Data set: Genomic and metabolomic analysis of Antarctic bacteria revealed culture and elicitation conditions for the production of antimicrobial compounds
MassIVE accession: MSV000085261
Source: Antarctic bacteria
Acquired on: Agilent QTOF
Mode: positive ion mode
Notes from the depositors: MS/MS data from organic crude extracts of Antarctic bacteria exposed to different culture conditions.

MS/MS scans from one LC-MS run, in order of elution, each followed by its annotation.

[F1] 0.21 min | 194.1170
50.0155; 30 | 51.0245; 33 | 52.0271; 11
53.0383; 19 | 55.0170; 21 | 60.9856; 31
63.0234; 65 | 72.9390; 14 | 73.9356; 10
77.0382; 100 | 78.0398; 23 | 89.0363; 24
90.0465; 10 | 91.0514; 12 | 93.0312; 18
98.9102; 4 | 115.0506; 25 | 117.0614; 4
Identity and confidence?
The ion is C11H16NO2+.
Peak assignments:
  77.0382: C6H5+
  63.0234: C5H3+
  55.0170: C3H3O+
  53.0383: C4H5+

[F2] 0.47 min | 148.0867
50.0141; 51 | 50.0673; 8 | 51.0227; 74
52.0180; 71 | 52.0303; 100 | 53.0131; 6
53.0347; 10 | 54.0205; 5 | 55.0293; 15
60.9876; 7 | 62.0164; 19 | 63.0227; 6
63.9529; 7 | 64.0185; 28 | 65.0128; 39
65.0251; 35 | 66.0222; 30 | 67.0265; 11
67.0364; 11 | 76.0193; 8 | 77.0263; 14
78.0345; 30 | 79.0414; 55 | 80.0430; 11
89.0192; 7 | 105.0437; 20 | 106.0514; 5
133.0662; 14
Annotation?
Ion C8H10N3+, likely [M+H]+ of C8H9N3; structure open.
Peak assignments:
  105.0437: C6H5N2+ (C2H5N lost)
  78.0345: C5H4N+ (C3H6N2 lost)
  65.0128: C3HN2+ (C5H9N lost)
  64.0185: C4H2N+ (C4H8N2 lost)
  55.0293: C2H3N2+ (C6H7N lost)
  53.0131: C2HN2+ (C6H9N lost)
  52.0180: C3H2N+ (C5H8N2 lost)
  51.0227: C4H3+ (C4H7N3 lost)

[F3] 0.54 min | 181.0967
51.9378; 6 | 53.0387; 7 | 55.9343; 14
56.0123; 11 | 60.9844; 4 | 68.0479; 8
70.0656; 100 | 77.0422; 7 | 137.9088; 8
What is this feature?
The ion is C9H13N2O2+.
Peak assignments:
  70.0656: C4H8N+
  68.0479: C4H6N+
  56.0123: C2H2NO+
  53.0387: C4H5+

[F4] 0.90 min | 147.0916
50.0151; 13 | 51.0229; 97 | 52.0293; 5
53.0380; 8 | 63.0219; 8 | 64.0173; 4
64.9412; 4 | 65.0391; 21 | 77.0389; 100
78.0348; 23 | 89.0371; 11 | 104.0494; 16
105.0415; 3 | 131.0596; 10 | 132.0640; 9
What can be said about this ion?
The ion is C9H11N2+.
Peak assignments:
  131.0596: C8H7N2+ (CH4 lost)
  104.0494: C7H6N+ (C2H5N lost)
  89.0371: C7H5+ (C2H6N2 lost)
  78.0348: C5H4N+ (C4H7N lost)
  77.0389: C6H5+ (C3H6N2 lost)
  65.0391: C5H5+ (C4H6N2 lost)
  63.0219: C5H3+ (C4H8N2 lost)
  53.0380: C4H5+ (C5H6N2 lost)
  51.0229: C4H3+ (C5H8N2 lost)

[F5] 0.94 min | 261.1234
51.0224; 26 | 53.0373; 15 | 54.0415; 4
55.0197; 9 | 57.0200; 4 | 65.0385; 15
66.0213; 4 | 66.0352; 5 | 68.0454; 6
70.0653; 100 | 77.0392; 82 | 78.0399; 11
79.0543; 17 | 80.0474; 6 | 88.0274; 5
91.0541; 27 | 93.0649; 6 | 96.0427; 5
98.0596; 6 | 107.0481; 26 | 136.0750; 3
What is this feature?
cyclo(tyrosyl-prolyl), O=C1NC(Cc2ccc(O)cc2)C(=O)N2CCCC12 or a close isomer (C14H16N2O3, [M+H]+). Likely class: Carboxylic acids and derivatives.
Structure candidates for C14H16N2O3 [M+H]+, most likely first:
  cyclo(tyrosyl-prolyl), O=C1NC(Cc2ccc(O)cc2)C(=O)N2CCCC12 (0.92)
  other (0.08)
Peak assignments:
  107.0481: C7H7O+
  98.0596: C5H8NO+
  96.0427: C5H6NO+
  93.0649: C2H9N2O2+
  91.0541: C7H7+
  79.0543: C6H7+
  77.0392: C6H5+
  70.0653: C4H8N+
  66.0352: C4H4N+
  65.0385: C5H5+
  53.0373: C4H5+
  51.0224: C4H3+

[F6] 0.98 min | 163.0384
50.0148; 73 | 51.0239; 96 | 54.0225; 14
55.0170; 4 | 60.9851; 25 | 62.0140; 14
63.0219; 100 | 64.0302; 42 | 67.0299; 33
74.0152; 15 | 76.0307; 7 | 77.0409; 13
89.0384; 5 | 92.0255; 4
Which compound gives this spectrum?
Tentative composition C9H7O3+.
Peak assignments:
  89.0384: C7H5+ (C2H2O3 lost)
  63.0219: C5H3+
  51.0239: C4H3+

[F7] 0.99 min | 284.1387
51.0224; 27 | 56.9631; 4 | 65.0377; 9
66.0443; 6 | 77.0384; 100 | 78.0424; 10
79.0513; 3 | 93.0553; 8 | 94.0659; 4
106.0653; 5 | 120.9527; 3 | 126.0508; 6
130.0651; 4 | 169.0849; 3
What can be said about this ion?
Ion C16H18N3O2+, likely [M+H]+ of C16H17N3O2; structure open.
Structure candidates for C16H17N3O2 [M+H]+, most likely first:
  CCN(C(=O)ON=C(N)c1ccccc1)c1ccccc1 (in silico) (0.08)
  ethyl 2-(N-phenyldiazenylanilino)acetate, CCOC(=O)CN(N=Nc1ccccc1)c1ccccc1 (0.04)
  other (0.88)
Peak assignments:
  106.0653: C7H8N+
  94.0659: C6H8N+
  77.0384: C6H5+
  65.0377: C5H5+
  51.0224: C4H3+

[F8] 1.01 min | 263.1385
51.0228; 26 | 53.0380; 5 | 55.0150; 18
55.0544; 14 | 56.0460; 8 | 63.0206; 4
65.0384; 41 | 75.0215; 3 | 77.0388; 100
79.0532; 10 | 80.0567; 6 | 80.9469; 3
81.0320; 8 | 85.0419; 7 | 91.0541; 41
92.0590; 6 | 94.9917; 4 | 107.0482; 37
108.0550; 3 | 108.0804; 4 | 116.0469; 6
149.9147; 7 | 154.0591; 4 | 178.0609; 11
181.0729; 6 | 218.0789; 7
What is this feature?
Ion C14H19N2O3+, likely [M+H]+ of C14H18N2O3; structure open.
Peak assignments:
  218.0789: C12H12NO3+ (C2H7N lost)
  107.0482: C7H7O+
  91.0541: C7H7+
  81.0320: C5H5O+
  79.0532: C6H7+
  77.0388: C6H5+
  65.0384: C5H5+
  55.0544: C4H7+
  53.0380: C4H5+
  51.0228: C4H3+

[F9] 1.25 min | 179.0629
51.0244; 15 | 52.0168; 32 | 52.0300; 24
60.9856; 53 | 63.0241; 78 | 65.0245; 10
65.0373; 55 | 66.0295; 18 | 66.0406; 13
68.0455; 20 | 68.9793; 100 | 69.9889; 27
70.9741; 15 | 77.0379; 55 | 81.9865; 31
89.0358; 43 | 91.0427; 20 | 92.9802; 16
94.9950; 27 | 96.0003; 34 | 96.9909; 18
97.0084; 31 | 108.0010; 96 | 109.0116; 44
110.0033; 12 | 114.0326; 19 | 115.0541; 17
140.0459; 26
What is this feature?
Ion C9H11N2S+, likely [M+H]+ of C9H10N2S; structure open. Likely class: Benzothiazoles.
Peak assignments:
  115.0541: C9H7+ (H4N2S lost)
  109.0116: C6H5S+ (C3H6N2 lost)
  94.9950: C5H3S+ (C4H8N2 lost)
  77.0379: C6H5+
  68.9793: C3HS+
  65.0373: C5H5+
  63.0241: C5H3+
  52.0168: C3H2N+
  51.0244: C4H3+

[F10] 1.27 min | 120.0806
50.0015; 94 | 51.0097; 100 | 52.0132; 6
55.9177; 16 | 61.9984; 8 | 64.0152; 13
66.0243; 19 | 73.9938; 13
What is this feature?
The ion is C8H10N+.
Peak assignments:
  50.0015: C3N+ (C5H10 lost)

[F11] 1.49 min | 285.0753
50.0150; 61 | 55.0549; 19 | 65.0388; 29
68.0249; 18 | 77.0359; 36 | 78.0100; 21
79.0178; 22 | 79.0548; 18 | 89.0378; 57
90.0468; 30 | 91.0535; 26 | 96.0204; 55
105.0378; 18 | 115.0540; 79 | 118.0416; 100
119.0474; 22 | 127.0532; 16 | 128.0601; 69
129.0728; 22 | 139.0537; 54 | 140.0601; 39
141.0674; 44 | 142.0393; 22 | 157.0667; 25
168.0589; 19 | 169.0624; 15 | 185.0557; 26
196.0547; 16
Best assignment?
Ion C16H13O5+, likely [M+H]+ of C16H12O5; structure open.
Structure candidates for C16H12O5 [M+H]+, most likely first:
  Glycitein, COc1cc2c(=O)c(-c3ccc(O)cc3)coc2cc1O (0.27)
  other (0.73)
Peak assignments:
  139.0537: C11H7+
  127.0532: C10H7+
  115.0540: C9H7+
  91.0535: C7H7+
  89.0378: C7H5+
  79.0548: C6H7+
  79.0178: C5H3O+
  65.0388: C5H5+
  55.0549: C4H7+

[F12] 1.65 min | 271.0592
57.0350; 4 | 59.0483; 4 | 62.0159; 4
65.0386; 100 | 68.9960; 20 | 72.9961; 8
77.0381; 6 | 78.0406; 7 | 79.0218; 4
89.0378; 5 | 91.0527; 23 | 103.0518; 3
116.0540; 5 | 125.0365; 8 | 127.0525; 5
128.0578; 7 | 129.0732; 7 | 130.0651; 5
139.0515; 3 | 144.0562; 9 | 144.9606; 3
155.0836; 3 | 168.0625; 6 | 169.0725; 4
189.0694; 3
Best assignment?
The ion is C15H11O5+.
Peak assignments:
  127.0525: C10H7+
  91.0527: C7H7+
  89.0378: C7H5+
  77.0381: C6H5+
  68.9960: C3HO2+
  65.0386: C5H5+

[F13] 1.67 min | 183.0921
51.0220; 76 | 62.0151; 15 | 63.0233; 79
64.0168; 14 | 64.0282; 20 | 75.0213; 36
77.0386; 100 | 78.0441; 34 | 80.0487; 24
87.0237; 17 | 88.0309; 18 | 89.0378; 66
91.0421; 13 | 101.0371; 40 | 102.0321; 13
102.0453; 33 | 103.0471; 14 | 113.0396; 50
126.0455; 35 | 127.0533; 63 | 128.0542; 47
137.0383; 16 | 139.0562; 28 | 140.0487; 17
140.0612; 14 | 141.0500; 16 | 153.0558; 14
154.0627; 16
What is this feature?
Ion C12H11N2+, likely [M+H]+ of C12H10N2; structure open.
Structure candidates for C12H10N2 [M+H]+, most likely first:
  5,10-dihydrophenazine, c1ccc2c(c1)Nc1ccccc1N2 (0.07)
  9H-carbazol-3-amine, Nc1ccc2[nH]c3ccccc3c2c1 (0.05)
  other (0.88)
Peak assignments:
  140.0487: C10H6N+ (C2H5N lost)
  127.0533: C10H7+ (C2H4N2 lost)
  113.0396: C9H5+ (C3H6N2 lost)
  102.0321: C7H4N+ (C5H7N lost)
  101.0371: C8H5+ (C4H6N2 lost)
  89.0378: C7H5+ (C5H6N2 lost)
  80.0487: C5H6N+
  77.0386: C6H5+
  64.0168: C4H2N+
  63.0233: C5H3+
  51.0220: C4H3+

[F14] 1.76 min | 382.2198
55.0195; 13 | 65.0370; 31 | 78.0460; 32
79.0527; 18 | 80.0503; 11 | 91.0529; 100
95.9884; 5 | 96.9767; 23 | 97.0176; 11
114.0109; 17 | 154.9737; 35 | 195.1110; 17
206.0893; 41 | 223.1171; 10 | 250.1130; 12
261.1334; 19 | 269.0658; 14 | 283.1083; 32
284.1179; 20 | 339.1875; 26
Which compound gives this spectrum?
No annotation.

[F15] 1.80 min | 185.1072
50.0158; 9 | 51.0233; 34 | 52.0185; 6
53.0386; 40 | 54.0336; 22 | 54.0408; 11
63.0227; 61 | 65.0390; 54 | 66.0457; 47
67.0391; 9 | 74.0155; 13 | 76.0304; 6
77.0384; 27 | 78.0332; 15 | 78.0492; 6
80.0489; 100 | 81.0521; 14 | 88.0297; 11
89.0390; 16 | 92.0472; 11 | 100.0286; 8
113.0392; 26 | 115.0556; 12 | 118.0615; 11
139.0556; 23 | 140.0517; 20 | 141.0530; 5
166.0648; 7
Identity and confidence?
Ion C12H13N2+, likely [M+H]+ of C12H12N2; structure open.
Peak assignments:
  113.0392: C9H5+ (C3H8N2 lost)
  89.0390: C7H5+ (C5H8N2 lost)
  80.0489: C5H6N+
  78.0332: C5H4N+
  77.0384: C6H5+
  65.0390: C5H5+
  63.0227: C5H3+
  54.0336: C3H4N+
  53.0386: C4H5+
  52.0185: C3H2N+
  51.0233: C4H3+

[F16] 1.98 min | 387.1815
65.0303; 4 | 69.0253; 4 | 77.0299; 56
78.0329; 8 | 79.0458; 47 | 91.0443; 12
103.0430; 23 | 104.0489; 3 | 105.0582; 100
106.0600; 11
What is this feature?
No confident match or formula.

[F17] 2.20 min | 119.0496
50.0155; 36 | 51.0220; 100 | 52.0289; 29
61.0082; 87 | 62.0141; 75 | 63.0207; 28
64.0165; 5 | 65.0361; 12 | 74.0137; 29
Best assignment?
Ion C8H7O+, likely [M+H]+ of C8H6O; structure open.
Peak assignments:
  51.0220: C4H3+ (C4H4O lost)

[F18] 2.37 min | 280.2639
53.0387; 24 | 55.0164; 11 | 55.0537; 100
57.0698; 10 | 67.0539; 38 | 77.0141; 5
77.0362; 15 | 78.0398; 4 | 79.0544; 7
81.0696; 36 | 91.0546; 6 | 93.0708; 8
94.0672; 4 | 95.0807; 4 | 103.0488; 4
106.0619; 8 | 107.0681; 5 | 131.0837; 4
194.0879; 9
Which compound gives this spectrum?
The ion is C18H34NO+.
Peak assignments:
  131.0837: C10H11+
  93.0708: C7H9+
  91.0546: C7H7+
  81.0696: C6H9+
  79.0544: C6H7+
  67.0539: C5H7+
  57.0698: C4H9+
  55.0537: C4H7+
  55.0164: C3H3O+
  53.0387: C4H5+

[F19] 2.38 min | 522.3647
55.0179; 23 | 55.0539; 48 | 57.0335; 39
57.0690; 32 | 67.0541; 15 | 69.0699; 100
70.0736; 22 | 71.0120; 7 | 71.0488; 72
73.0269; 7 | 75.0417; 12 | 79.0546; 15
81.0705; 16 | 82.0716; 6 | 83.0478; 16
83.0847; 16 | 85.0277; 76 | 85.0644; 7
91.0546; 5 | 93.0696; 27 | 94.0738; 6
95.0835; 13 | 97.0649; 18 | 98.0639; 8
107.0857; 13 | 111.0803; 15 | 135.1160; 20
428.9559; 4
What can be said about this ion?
Ion C26H52NO9+, likely [M+NH4]+ of C26H48O9; structure open. Likely class: Fatty Acyls.
Structure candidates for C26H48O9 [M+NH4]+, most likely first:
  Rha-C10-C10, CCCCCCCC(CC(=O)O)OC(=O)CC(CCCCCCC)OC1OC(C)C(O)C(O)C1O (0.30)
  other (0.70)
Peak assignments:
  135.1160: C10H15+
  111.0803: C7H11O+
  107.0857: C8H11+
  97.0649: C6H9O+
  93.0696: C7H9+
  91.0546: C7H7+
  85.0644: C5H9O+
  85.0277: C4H5O2+
  83.0847: C6H11+
  83.0478: C5H7O+
  81.0705: C6H9+
  79.0546: C6H7+
  73.0269: C3H5O2+
  71.0488: C4H7O+
  71.0120: C3H3O2+
  69.0699: C5H9+
  67.0541: C5H7+
  57.0690: C4H9+
  57.0335: C3H5O+
  55.0539: C4H7+
  55.0179: C3H3O+

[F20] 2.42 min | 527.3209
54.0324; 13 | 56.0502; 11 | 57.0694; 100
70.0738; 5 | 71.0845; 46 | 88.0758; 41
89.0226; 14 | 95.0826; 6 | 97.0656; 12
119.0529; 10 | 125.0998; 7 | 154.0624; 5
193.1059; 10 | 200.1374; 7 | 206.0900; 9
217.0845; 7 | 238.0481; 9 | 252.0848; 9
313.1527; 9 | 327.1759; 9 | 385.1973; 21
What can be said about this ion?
Ion C26H48NaO9+, likely [M+Na]+ of C26H48O9; structure open. This ion alone may not settle the call.
Peak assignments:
  193.1059: C8H17O5+
  97.0656: C6H9O+
  89.0226: C3H5O3+
  71.0845: C5H11+
  57.0694: C4H9+

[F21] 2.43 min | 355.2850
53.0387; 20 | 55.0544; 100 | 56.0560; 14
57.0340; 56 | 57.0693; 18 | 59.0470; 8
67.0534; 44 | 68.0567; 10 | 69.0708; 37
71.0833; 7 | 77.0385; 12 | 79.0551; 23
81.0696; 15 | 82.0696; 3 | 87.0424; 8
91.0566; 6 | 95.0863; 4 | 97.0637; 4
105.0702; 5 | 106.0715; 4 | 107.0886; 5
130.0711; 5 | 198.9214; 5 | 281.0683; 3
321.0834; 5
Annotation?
The ion is C21H39O4+.
Peak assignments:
  105.0702: C8H9+
  97.0637: C6H9O+
  95.0863: C7H11+
  87.0424: C4H7O2+
  81.0696: C6H9+
  79.0551: C6H7+
  77.0385: C6H5+
  69.0708: C5H9+
  67.0534: C5H7+
  57.0693: C4H9+
  57.0340: C3H5O+
  55.0544: C4H7+
  53.0387: C4H5+

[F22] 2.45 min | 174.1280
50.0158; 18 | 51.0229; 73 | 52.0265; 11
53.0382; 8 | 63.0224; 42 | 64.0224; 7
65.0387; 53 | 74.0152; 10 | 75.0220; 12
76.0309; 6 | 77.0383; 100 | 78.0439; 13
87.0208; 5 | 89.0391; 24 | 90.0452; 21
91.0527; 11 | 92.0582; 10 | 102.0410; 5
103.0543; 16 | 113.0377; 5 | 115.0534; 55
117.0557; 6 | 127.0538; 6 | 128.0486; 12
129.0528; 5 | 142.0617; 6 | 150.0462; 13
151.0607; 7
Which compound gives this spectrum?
The ion is C12H16N+.
Peak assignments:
  115.0534: C9H7+ (C3H9N lost)
  103.0543: C8H7+ (C4H9N lost)
  91.0527: C7H7+ (C5H9N lost)
  89.0391: C7H5+ (C5H11N lost)
  77.0383: C6H5+ (C6H11N lost)
  65.0387: C5H5+
  63.0224: C5H3+
  53.0382: C4H5+
  51.0229: C4H3+

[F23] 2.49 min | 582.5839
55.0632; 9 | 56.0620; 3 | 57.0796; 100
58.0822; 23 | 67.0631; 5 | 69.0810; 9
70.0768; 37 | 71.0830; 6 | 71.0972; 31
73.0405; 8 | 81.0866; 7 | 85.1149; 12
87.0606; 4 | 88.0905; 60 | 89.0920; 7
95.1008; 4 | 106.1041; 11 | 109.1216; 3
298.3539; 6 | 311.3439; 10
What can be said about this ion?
Unassigned.

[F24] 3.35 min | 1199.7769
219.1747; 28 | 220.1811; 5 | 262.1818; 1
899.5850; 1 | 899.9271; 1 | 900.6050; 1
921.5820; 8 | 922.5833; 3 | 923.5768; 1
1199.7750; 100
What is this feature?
Antioxidant 1010, CC(C)(C)c1cc(CCC(=O)OCC(COC(=O)CCc2cc(C(C)(C)C)c(O)c(C(C)(C)C)c2)(COC(=O)CCc2cc(C(C)(C)C)c(O)c(C(C)(C)C)c2)COC(=O)CCc2cc(C(C)(C)C)c(O)c(C(C)(C)C)c2)cc(C(C)(C)C)c1O; C73H108O12, [M+Na]+. No standard was run.
Structure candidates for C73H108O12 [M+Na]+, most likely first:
  Antioxidant 1010, CC(C)(C)c1cc(CCC(=O)OCC(COC(=O)CCc2cc(C(C)(C)C)c(O)c(C(C)(C)C)c2)(COC(=O)CCc2cc(C(C)(C)C)c(O)c(C(C)(C)C)c2)COC(=O)CCc2cc(C(C)(C)C)c(O)c(C(C)(C)C)c2)cc(C(C)(C)C)c1O (0.92)
  other (0.08)
Peak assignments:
  1199.7750: C73H108NaO12+ (precursor)
  219.1747: C15H23O+ from *Cc1cc(C(C)(C)C)c(O)c(C(C)(C)C)c1
